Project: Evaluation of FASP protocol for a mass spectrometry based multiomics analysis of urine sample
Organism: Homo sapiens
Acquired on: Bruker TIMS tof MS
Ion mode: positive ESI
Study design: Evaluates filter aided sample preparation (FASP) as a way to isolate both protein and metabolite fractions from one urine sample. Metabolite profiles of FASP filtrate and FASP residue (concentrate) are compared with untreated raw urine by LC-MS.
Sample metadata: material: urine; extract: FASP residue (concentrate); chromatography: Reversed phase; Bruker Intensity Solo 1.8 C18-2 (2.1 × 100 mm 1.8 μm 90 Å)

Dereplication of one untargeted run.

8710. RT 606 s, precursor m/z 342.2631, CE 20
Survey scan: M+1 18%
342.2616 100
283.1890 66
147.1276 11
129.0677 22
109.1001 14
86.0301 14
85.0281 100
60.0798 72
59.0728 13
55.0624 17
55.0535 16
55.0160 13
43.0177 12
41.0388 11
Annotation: Level 3: CAR 12:1 | C19H35NO4 | [M+H]+.
Fragment ions: m/z 342.2616 precursor; m/z 283.1890 C16H27O4+ loss of C3H9N; m/z 109.1001 C8H13+; m/z 85.0281 C4H5O2+; m/z 60.0798 C3H10N+; m/z 55.0535 C4H7+; m/z 43.0177 C2H3O+; m/z 41.0388 C3H5+

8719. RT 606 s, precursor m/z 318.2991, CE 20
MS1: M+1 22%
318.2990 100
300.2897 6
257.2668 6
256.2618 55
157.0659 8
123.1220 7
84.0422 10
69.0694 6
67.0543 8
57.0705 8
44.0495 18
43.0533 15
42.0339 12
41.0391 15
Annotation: Composition C18H40NO3+; not identified further.
Structure candidates for C18H36O3 [M+NH4]+, most likely first: 10(S)-Hydroxyoctadecanoic acid, CCCCCCCCC(O)CCCCCCCCC(=O)O: 0.12; 7-hydroxyoctadecanoic acid, CCCCCCCCCCCC(O)CCCCCC(=O)O: 0.07; 16-hydroxy stearic acid, CCC(O)CCCCCCCCCCCCCCC(=O)O: 0.06; something else: 0.75
Fragment ions: m/z 318.2990 precursor; m/z 256.2618 C16H34NO+ loss of C2H6O2; m/z 69.0694 C5H9+; m/z 67.0543 C5H7+; m/z 57.0705 C4H9+; m/z 44.0495 C2H6N+; m/z 43.0533 C3H7+; m/z 42.0339 C2H4N+; m/z 41.0391 C3H5+

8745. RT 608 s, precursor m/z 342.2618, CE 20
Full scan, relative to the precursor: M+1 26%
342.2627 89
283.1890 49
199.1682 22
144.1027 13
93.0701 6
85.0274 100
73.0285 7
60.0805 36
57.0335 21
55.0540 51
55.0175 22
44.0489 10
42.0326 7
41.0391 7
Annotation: Lipid: CAR 12:1 (C19H35NO4, [M+H]+).
Fragment ions: m/z 342.2627 precursor; m/z 283.1890 C16H27O4+ loss of C3H9N; m/z 199.1682 C12H23O2+; m/z 93.0701 C7H9+; m/z 85.0274 C4H5O2+; m/z 73.0285 C3H5O2+; m/z 60.0805 C3H10N+; m/z 57.0335 C3H5O+; m/z 55.0540 C4H7+; m/z 55.0175 C3H3O+; m/z 44.0489 C2H6N+; m/z 41.0391 C3H5+

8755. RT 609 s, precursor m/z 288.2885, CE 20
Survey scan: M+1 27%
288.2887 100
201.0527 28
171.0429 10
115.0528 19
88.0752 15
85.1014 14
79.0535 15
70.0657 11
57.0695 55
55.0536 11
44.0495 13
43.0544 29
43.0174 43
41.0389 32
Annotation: Composition C17H38NO2+; not identified further.
Structure candidates for C17H34O2 [M+NH4]+, most likely first: FA 17:0, CCCCCCCCCCCCCCCCC(=O)O: 0.24; Methyl hexadecanoate, CCCCCCCCCCCCCCCC(=O)OC: 0.23; something else: 0.53
Fragment ions: m/z 288.2887 precursor; m/z 88.0752 C4H10NO+; m/z 85.1014 C6H13+; m/z 79.0535 C6H7+; m/z 70.0657 C4H8N+; m/z 57.0695 C4H9+; m/z 55.0536 C4H7+; m/z 44.0495 C2H6N+; m/z 43.0544 C3H7+; m/z 43.0174 C2H3O+; m/z 41.0389 C3H5+

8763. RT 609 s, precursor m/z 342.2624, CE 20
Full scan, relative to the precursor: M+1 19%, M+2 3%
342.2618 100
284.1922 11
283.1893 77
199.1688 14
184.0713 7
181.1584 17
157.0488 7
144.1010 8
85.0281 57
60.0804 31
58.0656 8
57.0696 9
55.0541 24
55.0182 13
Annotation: Lipid: CAR 12:1 (C19H35NO4, [M+H]+).
Fragment ions: m/z 342.2618 precursor; m/z 283.1893 C16H27O4+ loss of C3H9N; m/z 199.1688 C12H23O2+; m/z 181.1584 C12H21O+; m/z 157.0488 C7H9O4+; m/z 144.1010 C7H14NO2+; m/z 85.0281 C4H5O2+; m/z 60.0804 C3H10N+; m/z 58.0656 C3H8N+; m/z 57.0696 C4H9+; m/z 55.0541 C4H7+; m/z 55.0182 C3H3O+

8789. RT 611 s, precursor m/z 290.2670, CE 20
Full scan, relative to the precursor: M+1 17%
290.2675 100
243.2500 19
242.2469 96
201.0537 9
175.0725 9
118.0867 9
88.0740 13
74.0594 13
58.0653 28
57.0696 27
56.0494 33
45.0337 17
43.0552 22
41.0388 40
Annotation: Composition C16H36NO3+; not identified further. Likely class: Organonitrogen compounds.
Structure candidates for C16H35NO3 [M+H]+, most likely first: N,N-bis(2-hydroxyethyl)dodecan-1-amine oxide, CCCCCCCCCCCC[N+]([O-])(CCO)CCO: 0.51; something else: 0.49
Fragment ions: m/z 290.2675 precursor; m/z 242.2469 C15H32NO+ loss of CH4O2; m/z 118.0867 C5H12NO2+; m/z 74.0594 C3H8NO+; m/z 58.0653 C3H8N+; m/z 57.0696 C4H9+; m/z 56.0494 C3H6N+; m/z 45.0337 C2H5O+; m/z 41.0388 C3H5+

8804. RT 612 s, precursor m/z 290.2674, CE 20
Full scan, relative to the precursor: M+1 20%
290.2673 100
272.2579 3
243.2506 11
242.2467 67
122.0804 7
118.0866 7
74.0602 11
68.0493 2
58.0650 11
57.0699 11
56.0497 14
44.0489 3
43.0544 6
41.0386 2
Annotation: Composition C16H36NO3+; not identified further. Likely class: Organonitrogen compounds.
Fragment ions: m/z 290.2673 precursor; m/z 242.2467 C15H32NO+ loss of CH4O2; m/z 122.0804 C4H12NO3+; m/z 118.0866 C5H12NO2+; m/z 74.0602 C3H8NO+; m/z 58.0650 C3H8N+; m/z 57.0699 C4H9+; m/z 56.0497 C3H6N+; m/z 44.0489 C2H6N+; m/z 43.0544 C3H7+

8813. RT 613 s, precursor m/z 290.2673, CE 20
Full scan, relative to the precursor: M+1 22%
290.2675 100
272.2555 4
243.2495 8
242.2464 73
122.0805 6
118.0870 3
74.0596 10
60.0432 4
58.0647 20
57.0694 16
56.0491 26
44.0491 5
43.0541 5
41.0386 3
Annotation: Composition C16H36NO3+; not identified further. Likely class: Organonitrogen compounds.
Fragment ions: m/z 290.2675 precursor; m/z 242.2464 C15H32NO+ loss of CH4O2; m/z 122.0805 C4H12NO3+; m/z 74.0596 C3H8NO+; m/z 60.0432 C2H6NO+; m/z 58.0647 C3H8N+; m/z 57.0694 C4H9+; m/z 56.0491 C3H6N+; m/z 44.0491 C2H6N+; m/z 43.0541 C3H7+

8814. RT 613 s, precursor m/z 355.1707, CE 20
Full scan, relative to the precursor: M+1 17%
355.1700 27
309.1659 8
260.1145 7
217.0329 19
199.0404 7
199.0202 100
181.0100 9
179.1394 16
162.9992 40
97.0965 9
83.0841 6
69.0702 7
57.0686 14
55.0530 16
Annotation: Ion C16H28NaO7+, likely [M+Na]+ of C16H28O7; structure open. Likely class: Organooxygen compounds.
Structure candidates for C16H28O7 [M+Na]+, most likely first: CC1CCC(C(C)C)C(OC2OC(C(=O)O)C(O)C(O)C2O)C1: 0.42; something else: 0.58
Fragment ions: m/z 355.1700 precursor; m/z 309.1659 C15H26NaO5+ loss of CH2O2; m/z 199.0202 C6H8NaO6+; m/z 181.0100 C6H6NaO5+; m/z 179.1394 C10H20NaO+; m/z 69.0702 C5H9+

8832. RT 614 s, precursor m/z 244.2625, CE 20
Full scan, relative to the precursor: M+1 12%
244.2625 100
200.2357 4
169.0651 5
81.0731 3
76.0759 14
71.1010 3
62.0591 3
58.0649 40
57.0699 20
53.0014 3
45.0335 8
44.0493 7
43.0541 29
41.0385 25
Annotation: Composition C15H34NO+; not identified further.
Structure candidates, most likely first: dodecyl-(hydroxymethyl)-dimethylazanium, CCCCCCCCCCCC[N+](C)(C)CO as [M]+: 0.06; 2-[dodecyl(methyl)amino]ethanol, CCCCCCCCCCCCN(C)CCO as [M+H]+: 0.06; laurixamine, CCCCCCCCCCCCOCCCN as [M+H]+: 0.03; something else: 0.85
Fragment ions: m/z 244.2625 precursor; m/z 200.2357 C13H30N+ loss of C2H4O; m/z 76.0759 C3H10NO+; m/z 62.0591 C2H8NO+; m/z 58.0649 C3H8N+; m/z 57.0699 C4H9+; m/z 45.0335 C2H5O+; m/z 44.0493 C2H6N+; m/z 43.0541 C3H7+; m/z 41.0385 C3H5+

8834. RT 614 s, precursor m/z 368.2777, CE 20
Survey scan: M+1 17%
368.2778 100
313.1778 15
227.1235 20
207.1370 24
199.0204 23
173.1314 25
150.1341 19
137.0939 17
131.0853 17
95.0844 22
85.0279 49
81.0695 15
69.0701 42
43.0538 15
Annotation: acylcarnitine; CAR 14:2; C21H37NO4; [M+H]+. Double-bond position and branching are not determined.
Fragment ions: m/z 368.2778 precursor; m/z 207.1370 C13H19O2+; m/z 173.1314 C13H17+; m/z 131.0853 C10H11+; m/z 95.0844 C7H11+; m/z 85.0279 C4H5O2+; m/z 81.0695 C6H9+; m/z 69.0701 C5H9+; m/z 43.0538 C3H7+

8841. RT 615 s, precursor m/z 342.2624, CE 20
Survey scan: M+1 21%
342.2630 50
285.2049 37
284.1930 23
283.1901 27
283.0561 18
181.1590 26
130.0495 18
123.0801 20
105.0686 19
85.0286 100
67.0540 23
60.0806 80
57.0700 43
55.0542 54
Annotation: Level 3: CAR 12:1 | C19H35NO4 | [M+H]+. Double-bond position and branching are not determined.
Fragment ions: m/z 342.2630 precursor; m/z 285.2049 C16H29O4+ loss of C3H7N; m/z 283.1901 C16H27O4+ loss of C3H9N; m/z 130.0495 C5H8NO3+; m/z 123.0801 C8H11O+; m/z 105.0686 C8H9+; m/z 85.0286 C4H5O2+; m/z 67.0540 C5H7+; m/z 60.0806 C3H10N+; m/z 57.0700 C4H9+; m/z 55.0542 C4H7+

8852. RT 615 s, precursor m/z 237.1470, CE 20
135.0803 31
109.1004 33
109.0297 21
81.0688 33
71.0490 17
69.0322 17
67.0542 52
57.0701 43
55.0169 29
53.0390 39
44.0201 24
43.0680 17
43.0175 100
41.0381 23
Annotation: Composition C14H21O3+; not identified further.
Fragment ions: m/z 135.0803 C9H11O+; m/z 109.1004 C8H13+; m/z 81.0688 C6H9+; m/z 71.0490 C4H7O+; m/z 67.0542 C5H7+; m/z 57.0701 C4H9+; m/z 55.0169 C3H3O+; m/z 53.0390 C4H5+; m/z 43.0175 C2H3O+; m/z 41.0381 C3H5+

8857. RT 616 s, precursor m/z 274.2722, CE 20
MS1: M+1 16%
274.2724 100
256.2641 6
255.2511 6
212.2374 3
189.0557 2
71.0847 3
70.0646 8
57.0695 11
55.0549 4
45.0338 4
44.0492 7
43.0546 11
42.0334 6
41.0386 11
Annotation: Ion C16H36NO2+, likely [M+H]+ of C16H35NO2; structure open.
Fragment ions: m/z 274.2724 precursor; m/z 212.2374 C14H30N+ loss of C2H6O2; m/z 71.0847 C5H11+; m/z 70.0646 C4H8N+; m/z 57.0695 C4H9+; m/z 55.0549 C4H7+; m/z 45.0338 C2H5O+; m/z 44.0492 C2H6N+; m/z 43.0546 C3H7+; m/z 42.0334 C2H4N+; m/z 41.0386 C3H5+

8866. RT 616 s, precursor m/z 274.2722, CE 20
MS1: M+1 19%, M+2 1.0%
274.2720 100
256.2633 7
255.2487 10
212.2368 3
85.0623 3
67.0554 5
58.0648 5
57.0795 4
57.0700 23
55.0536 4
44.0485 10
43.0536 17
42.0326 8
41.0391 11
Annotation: Composition C16H36NO2+; not identified further.
Fragment ions: m/z 274.2720 precursor; m/z 256.2633 C16H34NO+ loss of H2O; m/z 212.2368 C14H30N+ loss of C2H6O2; m/z 58.0648 C3H8N+; m/z 57.0700 C4H9+; m/z 55.0536 C4H7+; m/z 44.0485 C2H6N+; m/z 43.0536 C3H7+; m/z 41.0391 C3H5+

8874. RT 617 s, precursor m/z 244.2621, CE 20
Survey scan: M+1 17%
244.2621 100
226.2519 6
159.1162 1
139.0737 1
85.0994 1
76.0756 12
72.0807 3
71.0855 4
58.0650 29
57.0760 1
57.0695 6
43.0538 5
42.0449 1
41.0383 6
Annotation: Ion C15H34NO+, likely [M+H]+ of C15H33NO; structure open. Likely class: Organonitrogen compounds.
Structure candidates for C15H33NO [M+H]+, most likely first: 2-[dodecyl(methyl)amino]ethanol, CCCCCCCCCCCCN(C)CCO: 0.16; something else: 0.84
Fragment ions: m/z 244.2621 precursor; m/z 226.2519 C15H32N+ loss of H2O; m/z 76.0756 C3H10NO+; m/z 72.0807 C4H10N+; m/z 71.0855 C5H11+; m/z 58.0650 C3H8N+; m/z 57.0695 C4H9+; m/z 43.0538 C3H7+; m/z 41.0383 C3H5+

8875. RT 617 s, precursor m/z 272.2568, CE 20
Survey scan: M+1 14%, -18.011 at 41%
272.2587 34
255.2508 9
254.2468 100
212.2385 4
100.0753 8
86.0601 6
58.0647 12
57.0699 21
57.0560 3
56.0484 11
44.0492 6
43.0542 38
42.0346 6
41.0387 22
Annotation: Tentative composition C16H34NO2+.
Fragment ions: m/z 272.2587 precursor; m/z 254.2468 C16H32NO+ loss of H2O; m/z 100.0753 C5H10NO+; m/z 86.0601 C4H8NO+; m/z 58.0647 C3H8N+; m/z 57.0699 C4H9+; m/z 56.0484 C3H6N+; m/z 44.0492 C2H6N+; m/z 43.0542 C3H7+; m/z 42.0346 C2H4N+; m/z 41.0387 C3H5+

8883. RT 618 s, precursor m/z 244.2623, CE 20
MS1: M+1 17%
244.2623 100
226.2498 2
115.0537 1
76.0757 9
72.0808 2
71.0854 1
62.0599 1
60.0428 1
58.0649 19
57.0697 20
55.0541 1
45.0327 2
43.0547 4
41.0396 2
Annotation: Ion C15H34NO+, likely [M+H]+ of C15H33NO; structure open. Likely class: Organonitrogen compounds.
Structure candidates for C15H33NO [M+H]+, most likely first: 2-[dodecyl(methyl)amino]ethanol, CCCCCCCCCCCCN(C)CCO: 0.16; something else: 0.84
Fragment ions: m/z 244.2623 precursor; m/z 76.0757 C3H10NO+; m/z 72.0808 C4H10N+; m/z 71.0854 C5H11+; m/z 62.0599 C2H8NO+; m/z 58.0649 C3H8N+; m/z 57.0697 C4H9+; m/z 55.0541 C4H7+; m/z 45.0327 C2H5O+; m/z 43.0547 C3H7+

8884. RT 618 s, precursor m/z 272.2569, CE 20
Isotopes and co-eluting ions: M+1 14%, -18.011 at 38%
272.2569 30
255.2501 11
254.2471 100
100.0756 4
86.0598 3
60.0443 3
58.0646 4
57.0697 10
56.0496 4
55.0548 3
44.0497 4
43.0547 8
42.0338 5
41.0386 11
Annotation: Composition C16H34NO2+; not identified further.
Fragment ions: m/z 272.2569 precursor; m/z 254.2471 C16H32NO+ loss of H2O; m/z 57.0697 C4H9+; m/z 56.0496 C3H6N+; m/z 43.0547 C3H7+; m/z 42.0338 C2H4N+; m/z 41.0386 C3H5+

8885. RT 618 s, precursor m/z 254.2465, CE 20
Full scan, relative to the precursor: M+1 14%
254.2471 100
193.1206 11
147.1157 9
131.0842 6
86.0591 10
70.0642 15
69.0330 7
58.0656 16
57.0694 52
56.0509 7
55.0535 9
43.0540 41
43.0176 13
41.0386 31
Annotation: Composition C16H32NO+; not identified further.
Fragment ions: m/z 254.2471 precursor; m/z 86.0591 C4H8NO+; m/z 70.0642 C4H8N+; m/z 69.0330 C4H5O+; m/z 58.0656 C3H8N+; m/z 57.0694 C4H9+; m/z 55.0535 C4H7+; m/z 43.0540 C3H7+; m/z 43.0176 C2H3O+; m/z 41.0386 C3H5+

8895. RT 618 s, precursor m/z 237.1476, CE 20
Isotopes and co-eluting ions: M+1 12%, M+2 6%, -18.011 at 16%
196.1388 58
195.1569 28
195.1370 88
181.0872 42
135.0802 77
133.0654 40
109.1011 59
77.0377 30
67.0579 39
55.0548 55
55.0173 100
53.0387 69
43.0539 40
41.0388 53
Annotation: Composition C14H21O3+; not identified further.
Fragment ions: m/z 195.1370 C12H19O2+ loss of C2H2O; m/z 135.0802 C9H11O+; m/z 109.1011 C8H13+; m/z 77.0377 C6H5+; m/z 55.0548 C4H7+; m/z 55.0173 C3H3O+; m/z 53.0387 C4H5+; m/z 43.0539 C3H7+; m/z 41.0388 C3H5+

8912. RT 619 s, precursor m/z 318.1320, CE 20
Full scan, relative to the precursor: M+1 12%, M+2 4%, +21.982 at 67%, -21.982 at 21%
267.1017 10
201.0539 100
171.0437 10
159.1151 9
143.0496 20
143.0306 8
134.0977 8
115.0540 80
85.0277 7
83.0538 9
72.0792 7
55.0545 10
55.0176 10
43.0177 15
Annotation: Composition C17H20NO5+; not identified further.
Fragment ions: m/z 201.0539 C12H9O3+; m/z 171.0437 C11H7O2+; m/z 143.0496 C10H7O+; m/z 115.0540 C9H7+; m/z 85.0277 C4H5O2+; m/z 55.0545 C4H7+; m/z 55.0176 C3H3O+; m/z 43.0177 C2H3O+

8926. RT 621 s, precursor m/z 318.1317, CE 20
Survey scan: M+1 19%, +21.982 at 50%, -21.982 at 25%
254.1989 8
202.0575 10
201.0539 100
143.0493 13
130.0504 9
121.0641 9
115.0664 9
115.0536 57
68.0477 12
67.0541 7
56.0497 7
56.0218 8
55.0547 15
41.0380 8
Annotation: Composition C17H20NO5+; not identified further.
Fragment ions: m/z 201.0539 C12H9O3+; m/z 143.0493 C10H7O+; m/z 130.0504 C5H8NO3+; m/z 121.0641 C8H9O+; m/z 115.0536 C9H7+; m/z 67.0541 C5H7+; m/z 56.0497 C3H6N+; m/z 55.0547 C4H7+; m/z 41.0380 C3H5+

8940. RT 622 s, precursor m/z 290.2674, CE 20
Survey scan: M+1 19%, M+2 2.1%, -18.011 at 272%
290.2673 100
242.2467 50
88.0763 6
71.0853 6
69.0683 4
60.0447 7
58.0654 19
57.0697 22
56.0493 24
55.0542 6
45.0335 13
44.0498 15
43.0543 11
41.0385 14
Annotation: Composition C16H36NO3+; not identified further. Likely class: Organonitrogen compounds.
Structure candidates for C16H35NO3 [M+H]+, most likely first: N,N-bis(2-hydroxyethyl)dodecan-1-amine oxide, CCCCCCCCCCCC[N+]([O-])(CCO)CCO: 0.51; something else: 0.49
Fragment ions: m/z 290.2673 precursor; m/z 242.2467 C15H32NO+ loss of CH4O2; m/z 88.0763 C4H10NO+; m/z 71.0853 C5H11+; m/z 60.0447 C2H6NO+; m/z 58.0654 C3H8N+; m/z 57.0697 C4H9+; m/z 56.0493 C3H6N+; m/z 55.0542 C4H7+; m/z 45.0335 C2H5O+; m/z 44.0498 C2H6N+; m/z 43.0543 C3H7+; m/z 41.0385 C3H5+

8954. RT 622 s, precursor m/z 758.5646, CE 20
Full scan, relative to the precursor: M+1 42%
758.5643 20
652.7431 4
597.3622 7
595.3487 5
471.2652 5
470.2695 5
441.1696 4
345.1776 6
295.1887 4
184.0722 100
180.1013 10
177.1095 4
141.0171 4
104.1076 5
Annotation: Level 3: PC 34:2 | C42H80NO8P | [M+H]+.
Fragment ions: m/z 758.5643 precursor; m/z 295.1887 C17H27O4+; m/z 184.0722 C5H15NO4P+; m/z 180.1013 C10H14NO2+

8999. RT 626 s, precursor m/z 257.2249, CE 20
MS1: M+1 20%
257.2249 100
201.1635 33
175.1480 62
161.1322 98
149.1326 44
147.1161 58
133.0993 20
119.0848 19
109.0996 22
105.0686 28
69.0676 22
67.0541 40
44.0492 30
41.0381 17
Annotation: Composition C19H29+; not identified further.
Fragment ions: m/z 257.2249 precursor; m/z 201.1635 C15H21+ loss of C4H8; m/z 175.1480 C13H19+ loss of C6H10; m/z 161.1322 C12H17+ loss of C7H12; m/z 149.1326 C11H17+; m/z 147.1161 C11H15+; m/z 119.0848 C9H11+; m/z 105.0686 C8H9+; m/z 67.0541 C5H7+; m/z 41.0381 C3H5+

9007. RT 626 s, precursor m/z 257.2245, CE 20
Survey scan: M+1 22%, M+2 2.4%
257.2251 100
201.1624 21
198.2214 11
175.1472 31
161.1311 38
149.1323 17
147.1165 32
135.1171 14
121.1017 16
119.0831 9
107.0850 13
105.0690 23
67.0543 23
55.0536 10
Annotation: Composition C19H29+; not identified further.
Fragment ions: m/z 257.2251 precursor; m/z 201.1624 C15H21+ loss of C4H8; m/z 175.1472 C13H19+ loss of C6H10; m/z 161.1311 C12H17+ loss of C7H12; m/z 149.1323 C11H17+; m/z 147.1165 C11H15+; m/z 135.1171 C10H15+; m/z 107.0850 C8H11+; m/z 105.0690 C8H9+; m/z 67.0543 C5H7+; m/z 55.0536 C4H7+

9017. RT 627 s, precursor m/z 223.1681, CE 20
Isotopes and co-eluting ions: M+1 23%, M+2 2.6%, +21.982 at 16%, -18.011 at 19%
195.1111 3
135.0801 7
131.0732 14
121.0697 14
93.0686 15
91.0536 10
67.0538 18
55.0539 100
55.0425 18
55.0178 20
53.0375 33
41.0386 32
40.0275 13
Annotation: Composition C14H23O2+; not identified further.
Fragment ions: m/z 135.0801 C9H11O+ loss of C5H12O; m/z 93.0686 C7H9+; m/z 91.0536 C7H7+; m/z 67.0538 C5H7+; m/z 55.0539 C4H7+; m/z 55.0178 C3H3O+; m/z 53.0375 C4H5+; m/z 41.0386 C3H5+

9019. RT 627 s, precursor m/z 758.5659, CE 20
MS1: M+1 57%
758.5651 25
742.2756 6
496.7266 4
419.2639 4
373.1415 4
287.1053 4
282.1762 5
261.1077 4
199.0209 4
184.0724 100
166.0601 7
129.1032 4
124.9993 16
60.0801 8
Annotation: Fragments are those of a phosphatidylcholine. Mass fits PC 34:2, C42H80NO8P, as [M+H]+. Sum composition; the individual chains are not resolved.
Fragment ions: m/z 758.5651 precursor; m/z 184.0724 C5H15NO4P+; m/z 124.9993 C2H6O4P+; m/z 60.0801 C3H10N+

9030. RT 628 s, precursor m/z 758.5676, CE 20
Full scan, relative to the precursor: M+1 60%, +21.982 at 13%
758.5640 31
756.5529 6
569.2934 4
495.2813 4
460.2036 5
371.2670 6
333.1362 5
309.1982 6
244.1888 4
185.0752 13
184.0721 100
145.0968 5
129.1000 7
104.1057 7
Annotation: [M+H]+ of PC 34:2, C42H80NO8P (rule-based lipid annotation). Only the total of carbons and double bonds is known.
Fragment ions: m/z 758.5640 precursor; m/z 244.1888 C13H26NO3+; m/z 184.0721 C5H15NO4P+; m/z 104.1057 C5H14NO+
